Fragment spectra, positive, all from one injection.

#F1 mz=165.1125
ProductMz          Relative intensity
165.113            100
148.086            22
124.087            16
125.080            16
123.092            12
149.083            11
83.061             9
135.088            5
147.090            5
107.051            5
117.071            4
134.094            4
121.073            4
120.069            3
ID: Peaks explained: 149.083 C7H9N4+, 148.086 C8H10N3+, 124.087 C6H10N3+, 123.092 C7H11N2+, 83.061 C4H7N2+. The ion is C8H13N4+. Confidence 1.00. Eluted at 10.0 min.

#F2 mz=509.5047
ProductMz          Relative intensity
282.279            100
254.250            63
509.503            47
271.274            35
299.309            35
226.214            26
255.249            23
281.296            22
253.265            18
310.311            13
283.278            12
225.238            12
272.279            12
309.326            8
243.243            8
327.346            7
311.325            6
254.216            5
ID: Main product ions: 282.279 C18H36NO+, 271.274 C16H35N2O+, 226.214 C14H28NO+. Likely formula C32H64N2O2 ([M+H]+, ion C32H65N2O2+). Confidence 0.93. Eluted at 9.3 min.
Chance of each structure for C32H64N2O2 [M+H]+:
- 50% N-[2-(tetradecanoylamino)ethyl]hexadecanamide, CCCCCCCCCCCCCCCC(=O)NCCNC(=O)CCCCCCCCCCCCC
- 50% other

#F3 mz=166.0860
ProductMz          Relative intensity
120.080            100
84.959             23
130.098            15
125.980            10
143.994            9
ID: Likely formula C9H11NO2 ([M+H]+, ion C9H12NO2+). Confidence 0.98. Eluted at 6.0 min.
Chance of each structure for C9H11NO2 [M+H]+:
- 26% Phenylalanine, NC(Cc1ccccc1)C(=O)O
- 74% other

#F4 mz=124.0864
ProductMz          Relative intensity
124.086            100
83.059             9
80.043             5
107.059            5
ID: Fragments: 107.059 C6H7N2+, 83.059 C4H7N2+. The ion is C6H10N3+. Confidence 1.00. Eluted at 7.9 min.

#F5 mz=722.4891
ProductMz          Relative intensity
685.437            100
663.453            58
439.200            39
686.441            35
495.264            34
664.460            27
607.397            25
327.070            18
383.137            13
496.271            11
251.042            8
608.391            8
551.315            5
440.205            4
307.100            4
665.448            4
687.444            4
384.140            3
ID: Not annotated. Eluted at 9.6 min.

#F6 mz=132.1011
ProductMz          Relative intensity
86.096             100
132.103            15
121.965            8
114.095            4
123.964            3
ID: Likely formula C6H13NO2 ([M+H]+, ion C6H14NO2+). Class: Carboxylic acids and derivatives. Confidence 0.92. Eluted at 9.9 min.
Chance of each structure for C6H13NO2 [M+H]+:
- 16% Leucine, CC(C)CC(N)C(=O)O
- 5% Isoleucine, CCC(C)C(N)C(=O)O
- 79% other

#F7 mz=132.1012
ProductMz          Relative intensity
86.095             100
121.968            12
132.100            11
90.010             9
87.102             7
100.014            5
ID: Likely formula C6H13NO2 ([M+H]+, ion C6H14NO2+). Confidence 0.94. Eluted at 9.9 min.
Chance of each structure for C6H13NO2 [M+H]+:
- 30% Leucine, CC(C)CC(N)C(=O)O
- 70% other

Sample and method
Species named by the depositors: Homo sapiens
Instrument: maXis
Preparation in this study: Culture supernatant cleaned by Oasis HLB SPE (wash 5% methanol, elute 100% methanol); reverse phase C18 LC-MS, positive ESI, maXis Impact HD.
Strain: Escherichia coli MS 124-1
Method: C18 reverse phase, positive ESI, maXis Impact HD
Extract: SPE, 100% methanol elution
Material: culture supernatant
Setting: aerobic
Medium: brain heart infusion broth
Title: HMP cultures full set
Accession: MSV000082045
